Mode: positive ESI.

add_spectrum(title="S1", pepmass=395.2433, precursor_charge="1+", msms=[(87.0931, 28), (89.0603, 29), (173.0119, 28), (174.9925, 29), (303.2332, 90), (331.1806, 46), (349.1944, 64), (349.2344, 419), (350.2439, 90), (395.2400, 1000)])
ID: Unknown. RT = 7.3 min

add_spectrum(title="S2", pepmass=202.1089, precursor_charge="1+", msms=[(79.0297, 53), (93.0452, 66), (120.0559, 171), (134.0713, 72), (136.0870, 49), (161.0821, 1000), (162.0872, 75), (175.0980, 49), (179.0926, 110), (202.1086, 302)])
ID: The ion is C10H12N5+. (p = 0.99). RT = 7.3 min.
Peak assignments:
79.0297: C4H3N2+
93.0452: C5H5N2+
120.0559: C6H6N3+ loss of C4H6N2
134.0713: C7H8N3+ loss of C3H4N2
136.0870: C7H10N3+ loss of C3H2N2
161.0821: C8H9N4+ loss of C2H3N
175.0980: C9H11N4+ loss of HCN
202.1086: C10H12N5+ precursor

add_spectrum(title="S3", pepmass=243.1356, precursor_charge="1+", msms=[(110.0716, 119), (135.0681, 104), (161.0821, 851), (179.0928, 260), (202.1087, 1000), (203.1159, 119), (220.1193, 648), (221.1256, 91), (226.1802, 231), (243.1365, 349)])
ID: The ion is C12H15N6+. This ion alone may not settle the call. (p = 0.97). RT = 7.3 min.
Peak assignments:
110.0716: C5H8N3+
161.0821: C8H9N4+ loss of C4H6N2
202.1087: C10H12N5+ loss of C2H3N
203.1159: C10H13N5+•
243.1365: C12H15N6+ precursor

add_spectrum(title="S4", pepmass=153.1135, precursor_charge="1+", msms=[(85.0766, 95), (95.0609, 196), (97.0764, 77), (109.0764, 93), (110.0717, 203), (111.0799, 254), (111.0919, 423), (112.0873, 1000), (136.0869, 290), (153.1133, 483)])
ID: The ion is C7H13N4+. (p = 1.00). RT = 7.3 min.
Peak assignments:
85.0766: C4H9N2+ loss of C3H4N2
95.0609: C5H7N2+ loss of C2H6N2
97.0764: C5H9N2+ loss of C2H4N2
109.0764: C6H9N2+ loss of CH4N2
110.0717: C5H8N3+ loss of C2H5N
111.0919: C6H11N2+ loss of CH2N2
112.0873: C5H10N3+ loss of C2H3N
136.0869: C7H10N3+ loss of NH3
153.1133: C7H13N4+ precursor

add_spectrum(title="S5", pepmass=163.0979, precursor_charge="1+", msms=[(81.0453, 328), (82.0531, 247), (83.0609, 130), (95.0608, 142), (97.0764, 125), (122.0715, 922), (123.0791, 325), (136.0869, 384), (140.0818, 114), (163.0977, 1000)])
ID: The ion is C8H11N4+. (p = 1.00). RT = 7.4 min.
Peak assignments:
81.0453: C4H5N2+ loss of C4H6N2
83.0609: C4H7N2+ loss of C4H4N2
95.0608: C5H7N2+ loss of C3H4N2
97.0764: C5H9N2+ loss of C3H2N2
122.0715: C6H8N3+ loss of C2H3N
123.0791: C6H9N3+•
136.0869: C7H10N3+ loss of HCN
163.0977: C8H11N4+ precursor

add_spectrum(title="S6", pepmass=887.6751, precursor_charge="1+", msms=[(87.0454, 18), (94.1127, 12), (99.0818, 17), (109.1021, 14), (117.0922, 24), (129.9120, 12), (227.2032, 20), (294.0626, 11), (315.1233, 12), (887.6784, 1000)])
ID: No annotation. RT = 7.4 min

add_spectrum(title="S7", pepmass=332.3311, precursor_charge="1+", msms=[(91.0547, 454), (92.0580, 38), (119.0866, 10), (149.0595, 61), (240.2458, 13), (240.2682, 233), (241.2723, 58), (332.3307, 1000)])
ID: The ion is C23H42N+. Likely class: Benzene and substituted derivatives. (p = 1.00). RT = 7.4 min.
Peak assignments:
91.0547: C7H7+
240.2682: C16H34N+ loss of C7H8
332.3307: C23H42N+ precursor

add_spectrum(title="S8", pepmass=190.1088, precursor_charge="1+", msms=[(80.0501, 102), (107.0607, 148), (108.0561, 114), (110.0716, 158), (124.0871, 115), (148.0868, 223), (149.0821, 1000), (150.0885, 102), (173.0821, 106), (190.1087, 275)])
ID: The ion is C9H12N5+. (p = 0.97). RT = 7.4 min.
Peak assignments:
80.0501: C5H6N+
107.0607: C6H7N2+ loss of C3H5N3
108.0561: C5H6N3+ loss of C4H6N2
110.0716: C5H8N3+ loss of C4H4N2
124.0871: C6H10N3+ loss of C3H2N2
148.0868: C8H10N3+ loss of CH2N2
149.0821: C7H9N4+ loss of C2H3N
173.0821: C9H9N4+ loss of NH3
190.1087: C9H12N5+ precursor

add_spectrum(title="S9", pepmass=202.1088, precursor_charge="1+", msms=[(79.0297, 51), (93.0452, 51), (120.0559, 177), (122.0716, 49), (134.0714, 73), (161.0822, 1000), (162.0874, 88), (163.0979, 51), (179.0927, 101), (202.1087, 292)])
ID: The ion is C10H12N5+. (p = 0.99). RT = 7.4 min.
Peak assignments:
79.0297: C4H3N2+
93.0452: C5H5N2+
120.0559: C6H6N3+ loss of C4H6N2
122.0716: C6H8N3+ loss of C4H4N2
134.0714: C7H8N3+ loss of C3H4N2
161.0822: C8H9N4+ loss of C2H3N
163.0979: C8H11N4+ loss of C2HN
202.1087: C10H12N5+ precursor

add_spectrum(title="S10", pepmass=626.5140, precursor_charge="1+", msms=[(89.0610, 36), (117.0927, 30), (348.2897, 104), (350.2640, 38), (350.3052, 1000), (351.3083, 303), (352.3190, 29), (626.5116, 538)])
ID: Not annotated. RT = 7.4 min

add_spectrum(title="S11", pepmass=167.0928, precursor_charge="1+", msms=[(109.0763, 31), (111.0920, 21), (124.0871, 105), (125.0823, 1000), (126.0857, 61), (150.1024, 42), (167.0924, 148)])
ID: C7H11N4O+; most likely C7H10N4O as [M+H]+. No structure assigned. Likely class: Organonitrogen compounds. (p = 0.95). RT = 7.4 min.
Ranked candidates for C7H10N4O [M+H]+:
0.06 CC(=O)Nc1nc(C)nc(C)n1 (in silico)
0.05 CC(=O)Nc1nnc(C)c(C)n1 (in silico)
0.04 N-[6-(methylamino)pyrimidin-4-yl]acetamide, CNc1cc(NC(C)=O)ncn1
0.85 something else
Peak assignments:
124.0871: C6H10N3+ loss of HNCO
125.0823: C5H9N4+ loss of C2H2O
167.0924: C7H11N4O+ precursor

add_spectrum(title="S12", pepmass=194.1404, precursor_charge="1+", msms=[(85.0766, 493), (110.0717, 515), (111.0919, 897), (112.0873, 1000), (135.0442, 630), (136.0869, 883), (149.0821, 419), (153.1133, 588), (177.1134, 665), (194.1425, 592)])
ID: The ion is C9H16N5+. (p = 0.99). RT = 7.4 min.
Peak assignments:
85.0766: C4H9N2+
110.0717: C5H8N3+ loss of C4H8N2
111.0919: C6H11N2+ loss of C3H5N3
112.0873: C5H10N3+ loss of C4H6N2
136.0869: C7H10N3+ loss of C2H6N2
149.0821: C7H9N4+ loss of C2H7N
153.1133: C7H13N4+ loss of C2H3N

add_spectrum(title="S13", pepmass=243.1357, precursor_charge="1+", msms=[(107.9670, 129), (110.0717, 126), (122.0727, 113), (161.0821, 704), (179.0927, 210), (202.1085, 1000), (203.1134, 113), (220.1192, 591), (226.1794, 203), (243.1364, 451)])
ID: The ion is C12H15N6+. This ion alone may not settle the call. (p = 0.97). RT = 7.4 min.
Peak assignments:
110.0717: C5H8N3+
161.0821: C8H9N4+ loss of C4H6N2
202.1085: C10H12N5+ loss of C2H3N
243.1364: C12H15N6+ precursor

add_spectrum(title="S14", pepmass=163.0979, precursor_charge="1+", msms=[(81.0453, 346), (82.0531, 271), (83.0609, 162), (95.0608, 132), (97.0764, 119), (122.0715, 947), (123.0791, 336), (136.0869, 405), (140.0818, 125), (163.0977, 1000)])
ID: The ion is C8H11N4+. (p = 1.00). RT = 7.5 min.
Peak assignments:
81.0453: C4H5N2+ loss of C4H6N2
83.0609: C4H7N2+ loss of C4H4N2
95.0608: C5H7N2+ loss of C3H4N2
97.0764: C5H9N2+ loss of C3H2N2
122.0715: C6H8N3+ loss of C2H3N
123.0791: C6H9N3+•
136.0869: C7H10N3+ loss of HCN
163.0977: C8H11N4+ precursor

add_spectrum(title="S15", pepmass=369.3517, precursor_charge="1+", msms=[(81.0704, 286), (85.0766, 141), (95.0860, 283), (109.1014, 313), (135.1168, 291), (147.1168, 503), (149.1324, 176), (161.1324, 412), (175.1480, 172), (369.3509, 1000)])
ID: The ion is C27H45+. (p = 1.00). RT = 7.5 min.
Peak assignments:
81.0704: C6H9+
95.0860: C7H11+
109.1014: C8H13+
135.1168: C10H15+
147.1168: C11H15+
149.1324: C11H17+
161.1324: C12H17+
175.1480: C13H19+
369.3509: C27H45+ precursor

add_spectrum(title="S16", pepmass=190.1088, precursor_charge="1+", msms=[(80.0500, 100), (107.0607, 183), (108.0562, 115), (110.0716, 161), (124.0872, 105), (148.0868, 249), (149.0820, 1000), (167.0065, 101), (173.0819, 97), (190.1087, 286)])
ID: The ion is C9H12N5+. (p = 0.97). RT = 7.5 min.
Peak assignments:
80.0500: C5H6N+
107.0607: C6H7N2+ loss of C3H5N3
108.0562: C5H6N3+ loss of C4H6N2
110.0716: C5H8N3+ loss of C4H4N2
124.0872: C6H10N3+ loss of C3H2N2
148.0868: C8H10N3+ loss of CH2N2
149.0820: C7H9N4+ loss of C2H3N
173.0819: C9H9N4+ loss of NH3
190.1087: C9H12N5+ precursor

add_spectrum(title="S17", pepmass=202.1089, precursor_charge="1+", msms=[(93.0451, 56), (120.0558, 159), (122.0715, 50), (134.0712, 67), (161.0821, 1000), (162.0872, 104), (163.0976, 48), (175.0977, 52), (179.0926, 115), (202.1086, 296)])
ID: The ion is C10H12N5+. (p = 0.99). RT = 7.5 min.
Peak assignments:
93.0451: C5H5N2+
120.0558: C6H6N3+ loss of C4H6N2
122.0715: C6H8N3+ loss of C4H4N2
134.0712: C7H8N3+ loss of C3H4N2
161.0821: C8H9N4+ loss of C2H3N
163.0976: C8H11N4+ loss of C2HN
175.0977: C9H11N4+ loss of HCN
202.1086: C10H12N5+ precursor

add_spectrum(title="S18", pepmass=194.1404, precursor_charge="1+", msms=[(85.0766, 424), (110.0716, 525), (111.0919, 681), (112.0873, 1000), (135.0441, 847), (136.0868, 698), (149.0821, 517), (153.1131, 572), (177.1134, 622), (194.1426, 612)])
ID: The ion is C9H16N5+. (p = 0.99). RT = 7.5 min.
Peak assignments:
85.0766: C4H9N2+
110.0716: C5H8N3+ loss of C4H8N2
111.0919: C6H11N2+ loss of C3H5N3
112.0873: C5H10N3+ loss of C4H6N2
136.0868: C7H10N3+ loss of C2H6N2
149.0821: C7H9N4+ loss of C2H7N
153.1131: C7H13N4+ loss of C2H3N

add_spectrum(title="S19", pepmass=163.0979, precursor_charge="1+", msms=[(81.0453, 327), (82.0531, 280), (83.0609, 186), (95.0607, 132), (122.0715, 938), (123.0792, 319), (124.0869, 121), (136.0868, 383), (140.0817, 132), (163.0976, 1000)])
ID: The ion is C8H11N4+. (p = 1.00). RT = 7.6 min.
Peak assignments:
81.0453: C4H5N2+ loss of C4H6N2
83.0609: C4H7N2+ loss of C4H4N2
95.0607: C5H7N2+ loss of C3H4N2
122.0715: C6H8N3+ loss of C2H3N
123.0792: C6H9N3+•
124.0869: C6H10N3+ loss of C2HN
136.0868: C7H10N3+ loss of HCN
163.0976: C8H11N4+ precursor

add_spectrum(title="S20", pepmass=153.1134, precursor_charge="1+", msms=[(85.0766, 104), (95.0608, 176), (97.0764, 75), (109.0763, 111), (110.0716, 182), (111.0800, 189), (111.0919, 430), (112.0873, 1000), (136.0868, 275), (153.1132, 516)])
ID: The ion is C7H13N4+. (p = 1.00). RT = 7.6 min.
Peak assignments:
85.0766: C4H9N2+ loss of C3H4N2
95.0608: C5H7N2+ loss of C2H6N2
97.0764: C5H9N2+ loss of C2H4N2
109.0763: C6H9N2+ loss of CH4N2
110.0716: C5H8N3+ loss of C2H5N
111.0919: C6H11N2+ loss of CH2N2
112.0873: C5H10N3+ loss of C2H3N
136.0868: C7H10N3+ loss of NH3
153.1132: C7H13N4+ precursor

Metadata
Species: Homo sapiens
Acquired on: Q Exactive
Preparation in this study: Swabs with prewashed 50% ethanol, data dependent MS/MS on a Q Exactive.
Material: skin or object surface swab
Extract: 50% ethanol swab
Data set: MS Group 4 Person 4.1 through 4.4
Repository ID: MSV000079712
